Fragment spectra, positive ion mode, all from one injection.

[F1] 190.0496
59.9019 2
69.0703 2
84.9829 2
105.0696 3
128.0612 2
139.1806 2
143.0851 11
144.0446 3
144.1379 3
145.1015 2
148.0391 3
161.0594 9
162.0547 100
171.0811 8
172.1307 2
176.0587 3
Likely formula C10H7NO3 ([M+H]+, ion C10H8NO3+). Retention 41 s.
Candidates for C10H7NO3 [M+H]+, with the chance of each: Kynurenic acid, O=C(O)c1cc(=O)c2ccccc2[nH]1 0.19 | 8-hydroxy-2-quinolinecarboxylic acid, O=C(O)c1ccc2cccc(O)c2n1 0.04 | 8-hydroxy-2-methylquinoline-5,6-dione, Cc1ccc2c(n1)C(O)=CC(=O)C2=O 0.03 | other 0.74
Peak assignments: 162.0547 C9H8NO2+ (loss of CO)

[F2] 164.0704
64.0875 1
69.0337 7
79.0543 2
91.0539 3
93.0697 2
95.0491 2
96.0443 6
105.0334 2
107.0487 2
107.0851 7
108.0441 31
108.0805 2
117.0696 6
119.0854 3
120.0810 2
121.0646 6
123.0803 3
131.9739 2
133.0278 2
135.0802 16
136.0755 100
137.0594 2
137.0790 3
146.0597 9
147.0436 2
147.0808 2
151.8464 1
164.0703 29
The ion is C9H10NO2+. Retention 47 s.
Candidates for C9H11NO3 [M+H-H2O]+, with the chance of each: 4-(2-methylidene-5-oxopyrrol-1-yl)butanoic acid, C=C1C=CC(=O)N1CCCC(=O)O 0.18 | 4-(2-Formyl-1H-pyrrol-1-yl)butanoic acid, O=Cc1cccn1CCCC(=O)O 0.04 | other 0.78
Peak assignments: 69.0337 C4H5O+ (loss of C5H5NO) | 96.0443 C5H6NO+ (loss of C4H4O) | 108.0441 C6H6NO+ (loss of C3H4O) | 121.0646 C8H9O+ (loss of HNCO) | 136.0755 C8H10NO+ (loss of CO) | 146.0597 C9H8NO+ (loss of H2O) | 164.0703 precursor

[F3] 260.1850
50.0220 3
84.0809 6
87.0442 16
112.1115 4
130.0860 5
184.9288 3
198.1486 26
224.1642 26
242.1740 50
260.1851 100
The ion is C13H26NO4+. Retention 49 s.
Peak assignments: 84.0809 C5H10N+ (loss of C8H16O4) | 87.0442 C4H7O2+ (loss of C9H19NO2) | 112.1115 C7H14N+ (loss of C6H12O4) | 130.0860 C6H12NO2+ (loss of C7H14O2) | 198.1486 C11H20NO2+ (loss of C2H6O2) | 224.1642 C13H22NO2+ (loss of 2 H2O) | 242.1740 C13H24NO3+ (loss of H2O) | 260.1851 precursor

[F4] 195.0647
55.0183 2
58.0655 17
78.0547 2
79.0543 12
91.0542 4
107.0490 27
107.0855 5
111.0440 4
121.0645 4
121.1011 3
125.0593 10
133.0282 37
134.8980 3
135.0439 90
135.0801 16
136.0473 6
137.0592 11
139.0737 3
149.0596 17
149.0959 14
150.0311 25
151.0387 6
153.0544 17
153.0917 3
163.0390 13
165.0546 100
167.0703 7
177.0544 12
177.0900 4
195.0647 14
Likely formula C10H10O4 ([M+H]+, ion C10H11O4+). Retention 49 s.
Peak assignments: 79.0543 C6H7+ (loss of C4H4O4) | 91.0542 C7H7+ (loss of C3H4O4) | 107.0490 C7H7O+ (loss of C3H4O3) | 107.0855 C8H11+ (loss of C2O4) | 121.0645 C8H9O+ (loss of C2H2O3) | 125.0593 C7H9O2+ (loss of C3H2O2) | 133.0282 C8H5O2+ (loss of C2H6O2) | 135.0439 C8H7O2+ (loss of C2H4O2) | 137.0592 C8H9O2+ (loss of C2H2O2) | 149.0596 C9H9O2+ (loss of CH2O2) | 150.0311 C8H6O3+• | 151.0387 C8H7O3+ (loss of C2H4O) | 153.0544 C8H9O3+ (loss of C2H2O) | 163.0390 C9H7O3+ (loss of CH4O) | 165.0546 C9H9O3+ (loss of CH2O) | 167.0703 C9H11O3+ (loss of CO) | 177.0544 C10H9O3+ (loss of H2O) | 195.0647 precursor

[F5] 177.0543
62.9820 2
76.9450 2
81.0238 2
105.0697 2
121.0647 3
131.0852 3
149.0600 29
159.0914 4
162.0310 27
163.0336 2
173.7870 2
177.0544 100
The ion is C10H9O3+. Retention 50 s.
Peak assignments: 105.0697 C8H9+ (loss of C2O3) | 121.0647 C8H9O+ (loss of C2O2) | 149.0600 C9H9O2+ (loss of CO) | 162.0310 C9H6O3+• | 177.0544 precursor

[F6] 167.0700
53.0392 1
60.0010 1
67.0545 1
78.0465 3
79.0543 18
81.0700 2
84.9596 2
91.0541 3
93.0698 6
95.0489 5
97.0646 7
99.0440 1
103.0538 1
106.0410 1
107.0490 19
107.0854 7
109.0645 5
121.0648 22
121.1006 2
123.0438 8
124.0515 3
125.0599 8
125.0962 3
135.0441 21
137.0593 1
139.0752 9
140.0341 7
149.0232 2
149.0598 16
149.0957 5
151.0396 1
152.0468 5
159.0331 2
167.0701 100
The ion is C9H11O3+. Retention 52 s.
Peak assignments: 67.0545 C5H7+ (loss of C4H4O3) | 78.0465 C6H6+• | 79.0543 C6H7+ (loss of C3H4O3) | 81.0700 C6H9+ (loss of C3H2O3) | 91.0541 C7H7+ (loss of C2H4O3) | 93.0698 C7H9+ (loss of C2H2O3) | 95.0489 C6H7O+ (loss of C3H4O2) | 97.0646 C6H9O+ (loss of C3H2O2) | 99.0440 C5H7O2+ (loss of C4H4O) | 103.0538 C8H7+ (loss of CH2O2 + H2O) | 107.0490 C7H7O+ (loss of C2H4O2) | 109.0645 C7H9O+ (loss of C2H2O2) | 121.0648 C8H9O+ (loss of CH2O2) | 123.0438 C7H7O2+ (loss of C2H4O) | 124.0515 C7H8O2+• | 125.0599 C7H9O2+ (loss of C2H2O) | 135.0441 C8H7O2+ (loss of CH4O) | 137.0593 C8H9O2+ (loss of CH2O) | 139.0752 C8H11O2+ (loss of CO) | 149.0598 C9H9O2+ (loss of H2O) | 151.0396 C8H7O3+ (loss of CH4) | 152.0468 C8H8O3+• | 167.0701 precursor

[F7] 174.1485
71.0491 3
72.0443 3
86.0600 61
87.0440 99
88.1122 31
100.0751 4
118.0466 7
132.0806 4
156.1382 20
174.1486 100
Likely formula C9H19NO2 ([M+H]+, ion C9H20NO2+). Likely class: Carboxylic acids and derivatives. Retention 54 s.
Candidates for C9H19NO2 [M+H]+, with the chance of each: 4-(pentylamino)butanoic acid, CCCCCNCCCC(=O)O 0.31 | 4-(3-methylbutylamino)butanoic acid, CC(C)CCNCCCC(=O)O 0.05 | other 0.64
Peak assignments: 86.0600 C4H8NO+ (loss of C5H12O) | 87.0440 C4H7O2+ (loss of C5H13N) | 88.1122 C5H14N+ (loss of C4H6O2) | 156.1382 C9H18NO+ (loss of H2O) | 174.1486 precursor

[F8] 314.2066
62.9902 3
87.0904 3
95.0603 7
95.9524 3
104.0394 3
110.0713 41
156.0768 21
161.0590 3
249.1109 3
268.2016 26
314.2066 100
The ion is C15H28N3O4+. Retention 60 s.
Peak assignments: 95.0603 C5H7N2+ | 110.0713 C5H8N3+ | 156.0768 C6H10N3O2+ (loss of C9H18O2) | 161.0590 C10H9O2+ (loss of C5H19N3O2) | 268.2016 C14H26N3O2+ (loss of CH2O2) | 314.2066 precursor

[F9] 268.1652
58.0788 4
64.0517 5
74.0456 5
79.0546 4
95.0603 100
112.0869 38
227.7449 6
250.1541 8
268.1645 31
Likely formula C13H21N3O3 ([M+H]+, ion C13H22N3O3+). Likely class: Fatty Acyls. Retention 69 s.
Candidates for C13H21N3O3 [M+H]+, with the chance of each: O=C(O)CCCCCCC(=O)NCCc1cnc[nH]1 (in silico) 0.18 | other 0.82
Peak assignments: 79.0546 C6H7+ (loss of C7H15N3O3) | 95.0603 C5H7N2+ (loss of C8H15NO3) | 112.0869 C5H10N3+ (loss of C8H12O3) | 250.1541 C13H20N3O2+ (loss of H2O) | 268.1645 precursor

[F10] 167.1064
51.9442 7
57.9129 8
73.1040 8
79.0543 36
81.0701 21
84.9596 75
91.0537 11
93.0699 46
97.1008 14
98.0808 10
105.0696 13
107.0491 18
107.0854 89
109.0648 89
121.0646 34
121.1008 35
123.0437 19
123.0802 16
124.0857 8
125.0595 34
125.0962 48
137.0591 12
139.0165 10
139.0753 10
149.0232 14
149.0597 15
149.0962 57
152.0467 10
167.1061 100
The ion is C10H15O2+. Retention 79 s.
Peak assignments: 79.0543 C6H7+ (loss of C4H8O2) | 81.0701 C6H9+ (loss of C4H6O2) | 91.0537 C7H7+ (loss of C3H8O2) | 93.0699 C7H9+ (loss of C3H6O2) | 97.1008 C7H13+ (loss of C3H2O2) | 105.0696 C8H9+ (loss of C2H6O2) | 107.0491 C7H7O+ (loss of C3H8O) | 107.0854 C8H11+ (loss of C2H4O2) | 109.0648 C7H9O+ (loss of C3H6O) | 121.0646 C8H9O+ (loss of C2H6O) | 121.1008 C9H13+ (loss of CH2O2) | 123.0437 C7H7O2+ (loss of C3H8) | 123.0802 C8H11O+ (loss of C2H4O) | 125.0595 C7H9O2+ (loss of C3H6) | 125.0962 C8H13O+ (loss of C2H2O) | 137.0591 C8H9O2+ (loss of C2H6) | 139.0753 C8H11O2+ (loss of C2H4) | 149.0962 C10H13O+ (loss of H2O) | 167.1061 precursor

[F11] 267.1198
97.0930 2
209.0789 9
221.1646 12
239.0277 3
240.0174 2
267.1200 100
Unassigned. Retention 82 s.

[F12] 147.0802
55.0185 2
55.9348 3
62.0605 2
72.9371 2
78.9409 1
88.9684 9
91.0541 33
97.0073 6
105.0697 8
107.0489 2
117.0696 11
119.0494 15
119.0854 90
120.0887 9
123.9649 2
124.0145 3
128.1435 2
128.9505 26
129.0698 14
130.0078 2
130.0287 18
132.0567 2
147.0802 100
The ion is C10H11O+. Retention 84 s.
Peak assignments: 91.0541 C7H7+ (loss of C3H4O) | 105.0697 C8H9+ (loss of C2H2O) | 117.0696 C9H9+ (loss of CH2O) | 119.0494 C8H7O+ (loss of C2H4) | 119.0854 C9H11+ (loss of CO) | 129.0698 C10H9+ (loss of H2O) | 147.0802 precursor

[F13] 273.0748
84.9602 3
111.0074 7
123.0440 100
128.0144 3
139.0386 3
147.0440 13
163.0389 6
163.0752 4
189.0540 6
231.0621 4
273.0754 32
The ion is C15H13O5+. Retention 85 s.
Peak assignments: 111.0074 C5H3O3+ (loss of C10H10O2) | 123.0440 C7H7O2+ (loss of C8H6O3) | 147.0440 C9H7O2+ (loss of C6H6O3) | 163.0389 C9H7O3+ (loss of C6H6O2) | 189.0540 C11H9O3+ (loss of C4H4O2) | 273.0754 precursor

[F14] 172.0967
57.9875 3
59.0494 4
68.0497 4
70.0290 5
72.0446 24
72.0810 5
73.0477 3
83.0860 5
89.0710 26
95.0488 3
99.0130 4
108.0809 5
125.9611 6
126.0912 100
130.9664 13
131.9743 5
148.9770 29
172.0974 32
The ion is C8H14NO3+. Retention 86 s.
Peak assignments: 68.0497 C4H6N+ (loss of C4H8O3) | 70.0290 C3H4NO+ (loss of C5H10O2) | 72.0446 C3H6NO+ (loss of C5H8O2) | 72.0810 C4H10N+ (loss of C4H4O3) | 83.0860 C6H11+ (loss of C2H3NO3) | 108.0809 C7H10N+ (loss of CH2O2 + H2O) | 126.0912 C7H12NO+ (loss of CH2O2) | 172.0974 precursor

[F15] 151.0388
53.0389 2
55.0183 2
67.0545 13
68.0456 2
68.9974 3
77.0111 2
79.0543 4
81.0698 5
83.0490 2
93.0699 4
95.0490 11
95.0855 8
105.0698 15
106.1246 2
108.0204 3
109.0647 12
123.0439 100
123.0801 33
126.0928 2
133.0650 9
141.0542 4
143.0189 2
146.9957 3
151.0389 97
The ion is C8H7O3+. Retention 89 s.
Candidates, with the chance of each: 2,6-bis(hydroxymethyl)cyclohexa-2,5-diene-1,4-dione, O=C1C=C(CO)C(=O)C(CO)=C1 as [M+H-H2O]+ 0.07 | 4-methyl-3,6-dioxocyclohexa-1,4-diene-1-carbaldehyde, CC1=CC(=O)C(C=O)=CC1=O as [M+H]+ 0.04 | 3,5-dihydroxy-4,6-dimethylcyclohexa-3,5-diene-1,2-dione, CC1=C(O)C(=O)C(=O)C(C)=C1O as [M+H-H2O]+ 0.03 | other 0.86
Peak assignments: 67.0545 C5H7+ (loss of C3O3) | 95.0490 C6H7O+ (loss of C2O2) | 123.0439 C7H7O2+ (loss of CO) | 151.0389 precursor

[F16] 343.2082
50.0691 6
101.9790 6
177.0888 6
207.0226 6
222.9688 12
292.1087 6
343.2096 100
Unassigned. Retention 91 s.

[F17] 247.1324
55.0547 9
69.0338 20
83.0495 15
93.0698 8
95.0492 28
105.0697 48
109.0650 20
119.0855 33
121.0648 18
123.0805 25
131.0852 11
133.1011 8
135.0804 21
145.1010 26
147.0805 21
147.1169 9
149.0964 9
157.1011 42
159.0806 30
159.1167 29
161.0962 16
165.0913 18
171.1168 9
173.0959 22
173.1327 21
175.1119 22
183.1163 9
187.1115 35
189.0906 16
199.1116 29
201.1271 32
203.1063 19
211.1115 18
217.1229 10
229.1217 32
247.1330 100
The ion is C15H19O3+. Retention 95 s.
Peak assignments: 55.0547 C4H7+ (loss of C11H12O3) | 69.0338 C4H5O+ (loss of C11H14O2) | 83.0495 C5H7O+ (loss of C10H12O2) | 93.0698 C7H9+ (loss of C8H10O3) | 95.0492 C6H7O+ (loss of C9H12O2) | 105.0697 C8H9+ (loss of C7H10O3) | 109.0650 C7H9O+ (loss of C8H10O2) | 119.0855 C9H11+ (loss of C6H8O3) | 121.0648 C8H9O+ (loss of C7H10O2) | 123.0805 C8H11O+ (loss of C7H8O2) | 131.0852 C10H11+ (loss of C5H8O3) | 133.1011 C10H13+ (loss of C5H6O3) | 135.0804 C9H11O+ (loss of C6H8O2) | 145.1010 C11H13+ (loss of C4H6O3) | 147.0805 C10H11O+ (loss of C5H8O2) | 147.1169 C11H15+ (loss of C4H4O3) | 149.0964 C10H13O+ (loss of C5H6O2) | 157.1011 C12H13+ (loss of C3H6O3) | 159.0806 C11H11O+ (loss of C4H8O2) | 159.1167 C12H15+ (loss of C3H4O3) | 161.0962 C11H13O+ (loss of C4H6O2) | 165.0913 C10H13O2+ (loss of C5H6O) | 171.1168 C13H15+ (loss of C2H4O3) | 173.0959 C12H13O+ (loss of C3H6O2) | 173.1327 C13H17+ (loss of C2H2O3) | 175.1119 C12H15O+ (loss of C3H4O2) | 183.1163 C14H15+ (loss of CH2O2 + H2O) | 187.1115 C13H15O+ (loss of C2H4O2) | 189.0906 C12H13O2+ (loss of C3H6O) | 199.1116 C14H15O+ (loss of CH4O2) | 201.1271 C14H17O+ (loss of CH2O2) | 203.1063 C13H15O2+ (loss of C2H4O) | 211.1115 C15H15O+ (loss of 2 H2O) | 217.1229 C14H17O2+ (loss of CH2O) | 229.1217 C15H17O2+ (loss of H2O) | 247.1330 precursor

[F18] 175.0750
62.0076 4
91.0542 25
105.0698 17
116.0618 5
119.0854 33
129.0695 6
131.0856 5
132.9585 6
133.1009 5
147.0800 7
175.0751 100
The ion is C11H11O2+. Retention 102 s.
Peak assignments: 91.0542 C7H7+ (loss of C4H4O2) | 105.0698 C8H9+ (loss of C3H2O2) | 116.0618 C9H8+• | 119.0854 C9H11+ (loss of C2O2) | 129.0695 C10H9+ (loss of CH2O2) | 131.0856 C10H11+ (loss of CO2) | 147.0800 C10H11O+ (loss of CO) | 175.0751 precursor

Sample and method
Source: Homo sapiens
Instrument: Q Exactive
Time: visit 2
Method: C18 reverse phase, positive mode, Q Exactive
Treatment: sleep restriction/sleep loss
Extract: ethanol-water (9:1)
Material: stool
Data set: ONR Primary - Stool
Tags: metabolomics, GNPS, Humans, Sleep
